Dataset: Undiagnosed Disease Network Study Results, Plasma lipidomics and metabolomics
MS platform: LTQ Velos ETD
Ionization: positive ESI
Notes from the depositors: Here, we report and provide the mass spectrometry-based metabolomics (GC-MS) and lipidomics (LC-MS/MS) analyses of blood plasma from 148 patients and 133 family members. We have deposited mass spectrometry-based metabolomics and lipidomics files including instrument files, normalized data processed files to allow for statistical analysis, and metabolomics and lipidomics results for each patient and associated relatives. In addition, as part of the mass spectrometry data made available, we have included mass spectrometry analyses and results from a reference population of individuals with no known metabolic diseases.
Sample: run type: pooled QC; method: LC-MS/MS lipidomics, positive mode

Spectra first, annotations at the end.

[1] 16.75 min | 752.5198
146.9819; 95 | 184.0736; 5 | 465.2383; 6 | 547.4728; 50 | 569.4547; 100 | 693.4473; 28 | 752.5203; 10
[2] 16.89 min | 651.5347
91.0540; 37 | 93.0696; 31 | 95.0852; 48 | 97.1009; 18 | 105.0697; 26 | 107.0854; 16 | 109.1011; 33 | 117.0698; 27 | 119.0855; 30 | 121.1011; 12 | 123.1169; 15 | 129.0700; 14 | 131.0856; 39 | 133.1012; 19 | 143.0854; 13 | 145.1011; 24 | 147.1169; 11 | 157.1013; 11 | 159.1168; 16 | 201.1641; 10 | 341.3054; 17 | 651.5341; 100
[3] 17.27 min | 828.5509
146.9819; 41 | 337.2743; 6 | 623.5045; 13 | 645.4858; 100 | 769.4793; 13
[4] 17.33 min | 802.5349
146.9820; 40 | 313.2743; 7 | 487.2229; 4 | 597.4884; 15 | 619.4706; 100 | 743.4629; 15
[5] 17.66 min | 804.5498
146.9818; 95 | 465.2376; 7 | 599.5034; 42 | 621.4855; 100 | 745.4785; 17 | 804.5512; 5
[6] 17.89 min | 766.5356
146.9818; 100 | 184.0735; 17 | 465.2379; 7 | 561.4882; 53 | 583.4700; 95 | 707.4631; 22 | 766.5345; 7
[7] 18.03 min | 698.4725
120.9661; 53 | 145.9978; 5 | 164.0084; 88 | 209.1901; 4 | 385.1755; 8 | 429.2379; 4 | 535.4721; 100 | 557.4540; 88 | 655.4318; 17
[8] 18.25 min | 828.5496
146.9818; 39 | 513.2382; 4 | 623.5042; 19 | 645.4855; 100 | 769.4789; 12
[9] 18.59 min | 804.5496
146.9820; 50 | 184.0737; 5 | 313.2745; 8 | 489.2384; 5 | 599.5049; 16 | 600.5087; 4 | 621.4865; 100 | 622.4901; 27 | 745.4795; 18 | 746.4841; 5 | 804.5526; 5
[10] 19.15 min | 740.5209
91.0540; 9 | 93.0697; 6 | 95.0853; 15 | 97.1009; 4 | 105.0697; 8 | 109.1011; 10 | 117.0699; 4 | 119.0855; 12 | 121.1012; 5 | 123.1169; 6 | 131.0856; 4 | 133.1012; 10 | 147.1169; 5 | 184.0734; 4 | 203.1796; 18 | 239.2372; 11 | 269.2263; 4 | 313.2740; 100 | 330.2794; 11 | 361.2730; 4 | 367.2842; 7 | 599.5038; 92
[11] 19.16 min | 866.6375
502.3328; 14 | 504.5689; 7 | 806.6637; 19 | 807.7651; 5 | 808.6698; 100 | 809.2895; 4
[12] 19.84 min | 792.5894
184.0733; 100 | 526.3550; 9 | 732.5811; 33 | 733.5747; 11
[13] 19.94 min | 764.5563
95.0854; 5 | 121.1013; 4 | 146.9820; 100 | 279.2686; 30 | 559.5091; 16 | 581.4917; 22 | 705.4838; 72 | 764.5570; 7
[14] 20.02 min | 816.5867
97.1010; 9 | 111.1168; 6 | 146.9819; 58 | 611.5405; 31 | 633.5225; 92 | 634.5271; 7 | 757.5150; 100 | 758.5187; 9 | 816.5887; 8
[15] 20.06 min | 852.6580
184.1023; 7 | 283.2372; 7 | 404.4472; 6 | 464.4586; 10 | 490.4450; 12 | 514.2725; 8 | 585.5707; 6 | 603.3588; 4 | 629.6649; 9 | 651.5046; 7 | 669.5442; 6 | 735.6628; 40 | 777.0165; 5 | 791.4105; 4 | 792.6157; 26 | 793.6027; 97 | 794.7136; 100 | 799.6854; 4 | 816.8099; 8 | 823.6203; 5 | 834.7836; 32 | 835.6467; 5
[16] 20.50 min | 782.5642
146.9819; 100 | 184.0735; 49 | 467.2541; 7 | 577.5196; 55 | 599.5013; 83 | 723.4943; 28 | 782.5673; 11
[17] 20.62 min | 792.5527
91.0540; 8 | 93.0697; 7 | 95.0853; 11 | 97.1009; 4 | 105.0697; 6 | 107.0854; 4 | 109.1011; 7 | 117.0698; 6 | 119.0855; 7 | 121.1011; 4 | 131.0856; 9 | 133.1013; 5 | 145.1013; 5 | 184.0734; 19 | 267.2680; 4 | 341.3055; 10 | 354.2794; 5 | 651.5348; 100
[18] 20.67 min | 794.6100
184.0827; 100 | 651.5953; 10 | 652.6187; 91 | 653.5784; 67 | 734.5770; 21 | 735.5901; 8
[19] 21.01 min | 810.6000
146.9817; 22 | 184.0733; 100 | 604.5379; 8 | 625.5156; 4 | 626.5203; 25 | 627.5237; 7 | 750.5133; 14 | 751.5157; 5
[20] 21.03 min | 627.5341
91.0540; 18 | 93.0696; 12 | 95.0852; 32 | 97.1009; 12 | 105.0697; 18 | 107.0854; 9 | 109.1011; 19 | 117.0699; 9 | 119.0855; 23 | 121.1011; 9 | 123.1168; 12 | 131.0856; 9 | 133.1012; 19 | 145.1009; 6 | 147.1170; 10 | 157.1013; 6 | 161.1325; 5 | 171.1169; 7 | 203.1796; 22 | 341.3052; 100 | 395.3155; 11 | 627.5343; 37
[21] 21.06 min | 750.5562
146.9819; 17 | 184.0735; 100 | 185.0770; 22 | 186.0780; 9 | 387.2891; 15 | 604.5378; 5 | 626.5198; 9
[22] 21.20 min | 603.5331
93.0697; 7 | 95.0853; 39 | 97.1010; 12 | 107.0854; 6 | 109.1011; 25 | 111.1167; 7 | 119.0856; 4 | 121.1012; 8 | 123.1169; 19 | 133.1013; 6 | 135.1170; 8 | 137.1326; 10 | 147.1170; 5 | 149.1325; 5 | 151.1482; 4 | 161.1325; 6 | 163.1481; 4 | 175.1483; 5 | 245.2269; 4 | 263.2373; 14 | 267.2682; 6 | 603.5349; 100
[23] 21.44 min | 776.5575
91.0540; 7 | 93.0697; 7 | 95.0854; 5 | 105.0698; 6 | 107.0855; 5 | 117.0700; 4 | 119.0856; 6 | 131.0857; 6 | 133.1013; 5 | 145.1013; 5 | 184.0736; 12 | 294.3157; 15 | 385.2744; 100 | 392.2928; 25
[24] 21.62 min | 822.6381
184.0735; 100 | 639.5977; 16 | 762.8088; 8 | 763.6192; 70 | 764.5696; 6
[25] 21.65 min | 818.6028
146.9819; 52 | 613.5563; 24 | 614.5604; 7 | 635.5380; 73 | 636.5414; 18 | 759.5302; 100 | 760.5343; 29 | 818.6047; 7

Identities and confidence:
1 (752.5198): Ion C40H76NNaO8P+, likely [M+Na]+ of C40H76NO8P; structure open.
Fragment ions: m/z 752.5203 precursor | m/z 693.4473 C37H67NaO8P+ | m/z 547.4728 C35H63O4+ | m/z 465.2383 C23H39NaO6P+ | m/z 146.9819 C2H5NaO4P+
2 (651.5347): Ion C43H71O4+, likely [M+H-H2O]+ of C43H72O5; structure open.
Fragment ions: m/z 651.5341 precursor | m/z 341.3054 C21H41O3+ | m/z 201.1641 C15H21+ | m/z 159.1168 C12H15+ | m/z 157.1013 C12H13+ | m/z 147.1169 C11H15+ | m/z 145.1011 C11H13+ | m/z 143.0854 C11H11+ | m/z 133.1012 C10H13+ | m/z 131.0856 C10H11+ | m/z 129.0700 C10H9+ | m/z 123.1169 C9H15+ | m/z 121.1011 C9H13+ | m/z 119.0855 C9H11+ | m/z 117.0698 C9H9+ | m/z 109.1011 C8H13+ | m/z 107.0854 C8H11+ | m/z 105.0697 C8H9+ | m/z 97.1009 C7H13+ | m/z 95.0852 C7H11+ | m/z 93.0696 C7H9+ | m/z 91.0540 C7H7+
3 (828.5509): Ion C46H80NNaO8P+, likely [M+Na]+ of C46H80NO8P; structure open.
Fragment ions: m/z 769.4793 C43H71NaO8P+ | m/z 623.5045 C41H67O4+ | m/z 337.2743 C21H37O3+ | m/z 146.9819 C2H5NaO4P+
4 (802.5349): Ion C44H78NNaO8P+, likely [M+Na]+ of C44H78NO8P; structure open. Class: Glycerophospholipids.
Fragment ions: m/z 743.4629 C41H69NaO8P+ | m/z 597.4884 C39H65O4+ | m/z 487.2229 C25H37NaO6P+ | m/z 313.2743 C19H37O3+ | m/z 146.9820 C2H5NaO4P+
5 (804.5498): Ion C44H80NNaO8P+, likely [M+Na]+ of C44H80NO8P; structure open.
Fragment ions: m/z 804.5512 precursor | m/z 745.4785 C41H71NaO8P+ | m/z 599.5034 C39H67O4+ | m/z 465.2376 C23H39NaO6P+ | m/z 146.9818 C2H5NaO4P+
6 (766.5356): Ion C41H78NNaO8P+, likely [M+Na]+ of C41H78NO8P; structure open.
Fragment ions: m/z 766.5345 precursor | m/z 707.4631 C38H69NaO8P+ | m/z 561.4882 C36H65O4+ | m/z 465.2379 C23H39NaO6P+ | m/z 146.9818 C2H5NaO4P+
7 (698.4725): Ion C36H70NNaO8P+, likely [M+Na]+ of C36H70NO8P; structure open.
Fragment ions: m/z 655.4318 C34H65NaO8P+ | m/z 557.4540 C34H62NaO4+ | m/z 535.4721 C34H63O4+ | m/z 429.2379 C20H39NaO6P+ | m/z 385.1755 C17H31NaO6P+ | m/z 209.1901 C14H25O+ | m/z 164.0084 C2H8NNaO4P+ | m/z 145.9978 C2H6NNaO3P+
8 (828.5496): Ion C46H80NNaO8P+, likely [M+Na]+ of C46H80NO8P; structure open. Class: Glycerophospholipids.
Fragment ions: m/z 769.4789 C43H71NaO8P+ | m/z 623.5042 C41H67O4+ | m/z 513.2382 C27H39NaO6P+ | m/z 146.9818 C2H5NaO4P+
9 (804.5496): Ion C44H80NNaO8P+, likely [M+Na]+ of C44H80NO8P; structure open.
Fragment ions: m/z 804.5526 precursor | m/z 745.4795 C41H71NaO8P+ | m/z 599.5049 C39H67O4+ | m/z 489.2384 C25H39NaO6P+ | m/z 313.2745 C19H37O3+ | m/z 146.9820 C2H5NaO4P+
10 (740.5209): PE 36:4, C41H74NO8P, [M+H]+; phosphatidylethanolamine by its class-specific fragments.
Fragment ions: m/z 599.5038 C39H67O4+ | m/z 367.2842 C22H39O4+ | m/z 361.2730 C23H37O3+ | m/z 330.2794 C22H36NO+ | m/z 313.2740 C19H37O3+ | m/z 269.2263 C20H29+ | m/z 239.2372 C16H31O+ | m/z 203.1796 C15H23+ | m/z 147.1169 C11H15+ | m/z 133.1012 C10H13+ | m/z 131.0856 C10H11+ | m/z 123.1169 C9H15+ | m/z 121.1012 C9H13+ | m/z 119.0855 C9H11+ | m/z 117.0699 C9H9+ | m/z 109.1011 C8H13+ | m/z 105.0697 C8H9+ | m/z 97.1009 C7H13+ | m/z 95.0853 C7H11+ | m/z 93.0697 C7H9+ | m/z 91.0540 C7H7+
11 (866.6375): Unassigned.
12 (792.5894): [M+H]+ of PC O-38:6, C46H82NO7P (rule-based lipid annotation).
Fragment ions: m/z 733.5747 C44H80NO5P+• | m/z 732.5811 C45H81O5P+• | m/z 184.0733 C5H15NO4P+
13 (764.5563): Ion C42H80NNaO7P+, likely [M+Na]+ of C42H80NO7P; structure open.
Fragment ions: m/z 764.5570 precursor | m/z 705.4838 C39H71NaO7P+ | m/z 559.5091 C37H67O3+ | m/z 279.2686 C19H35O+ | m/z 146.9820 C2H5NaO4P+ | m/z 121.1013 C9H13+ | m/z 95.0854 C7H11+
14 (816.5867): Ion C46H84NNaO7P+, likely [M+Na]+ of C46H84NO7P; structure open.
Fragment ions: m/z 816.5887 precursor | m/z 757.5150 C43H75NaO7P+ | m/z 611.5405 C41H71O3+ | m/z 146.9819 C2H5NaO4P+ | m/z 111.1168 C8H15+ | m/z 97.1010 C7H13+
15 (852.6580): Unassigned.
16 (782.5642): Lipid PC 34:1 (C42H82NO8P, [M+Na]+); chains and positions are not fixed.
Fragment ions: m/z 782.5673 precursor | m/z 723.4943 C39H73NaO8P+ | m/z 577.5196 C37H69O4+ | m/z 467.2541 C23H41NaO6P+ | m/z 146.9819 C2H5NaO4P+
17 (792.5527): Ion formula C45H79NO8P+; adduct and structure open.
Fragment ions: m/z 651.5348 C43H71O4+ | m/z 354.2794 C24H36NO+ | m/z 341.3055 C21H41O3+ | m/z 267.2680 C18H35O+ | m/z 184.0734 C5H15NO4P+ | m/z 145.1013 C11H13+ | m/z 133.1013 C10H13+ | m/z 131.0856 C10H11+ | m/z 121.1011 C9H13+ | m/z 119.0855 C9H11+ | m/z 117.0698 C9H9+ | m/z 109.1011 C8H13+ | m/z 107.0854 C8H11+ | m/z 105.0697 C8H9+ | m/z 97.1009 C7H13+ | m/z 95.0853 C7H11+ | m/z 93.0697 C7H9+ | m/z 91.0540 C7H7+
18 (794.6100): Not annotated.
19 (810.6000): Ion C46H85NO8P+, likely [M+H]+ of C46H84NO8P; structure open.
Fragment ions: m/z 625.5156 C34H74O7P+ | m/z 184.0733 C5H15NO4P+
20 (627.5341): Ion formula C41H71O4+; adduct and structure open. Class: Glycerolipids.
Fragment ions: m/z 627.5343 precursor | m/z 395.3155 C24H43O4+ | m/z 341.3052 C21H41O3+ | m/z 203.1796 C15H23+ | m/z 171.1169 C13H15+ | m/z 161.1325 C12H17+ | m/z 157.1013 C12H13+ | m/z 147.1170 C11H15+ | m/z 145.1009 C11H13+ | m/z 133.1012 C10H13+ | m/z 131.0856 C10H11+ | m/z 123.1168 C9H15+ | m/z 121.1011 C9H13+ | m/z 119.0855 C9H11+ | m/z 117.0699 C9H9+ | m/z 109.1011 C8H13+ | m/z 107.0854 C8H11+ | m/z 105.0697 C8H9+ | m/z 97.1009 C7H13+ | m/z 95.0852 C7H11+ | m/z 93.0696 C7H9+ | m/z 91.0540 C7H7+
21 (750.5562): No confident match or formula.
22 (603.5331): Ion C39H71O4+, likely [M+H-H2O]+ of C39H72O5; structure open.
Fragment ions: m/z 603.5349 precursor | m/z 267.2682 C18H35O+ | m/z 263.2373 C18H31O+ | m/z 245.2269 C18H29+ | m/z 175.1483 C13H19+ | m/z 163.1481 C12H19+ | m/z 161.1325 C12H17+ | m/z 151.1482 C11H19+ | m/z 149.1325 C11H17+ | m/z 147.1170 C11H15+ | m/z 137.1326 C10H17+ | m/z 135.1170 C10H15+ | m/z 133.1013 C10H13+ | m/z 123.1169 C9H15+ | m/z 121.1012 C9H13+ | m/z 119.0856 C9H11+ | m/z 111.1167 C8H15+ | m/z 109.1011 C8H13+ | m/z 107.0854 C8H11+ | m/z 97.1010 C7H13+ | m/z 95.0853 C7H11+ | m/z 93.0697 C7H9+
23 (776.5575): Ion formula C45H79NO7P+; adduct and structure open.
Fragment ions: m/z 392.2928 C20H43NO4P+ | m/z 385.2744 C25H37O3+ | m/z 294.3157 C20H40N+ | m/z 184.0736 C5H15NO4P+ | m/z 145.1013 C11H13+ | m/z 133.1013 C10H13+ | m/z 131.0857 C10H11+ | m/z 119.0856 C9H11+ | m/z 117.0700 C9H9+ | m/z 107.0855 C8H11+ | m/z 105.0698 C8H9+ | m/z 95.0854 C7H11+ | m/z 93.0697 C7H9+ | m/z 91.0540 C7H7+
24 (822.6381): ether phosphatidylcholine; PC O-40:5; C48H88NO7P; [M+H]+.
Fragment ions: m/z 184.0735 C5H15NO4P+
25 (818.6028): Ion C46H86NNaO7P+, likely [M+Na]+ of C46H86NO7P; structure open.
Fragment ions: m/z 818.6047 precursor | m/z 759.5302 C43H77NaO7P+ | m/z 613.5563 C41H73O3+ | m/z 146.9819 C2H5NaO4P+
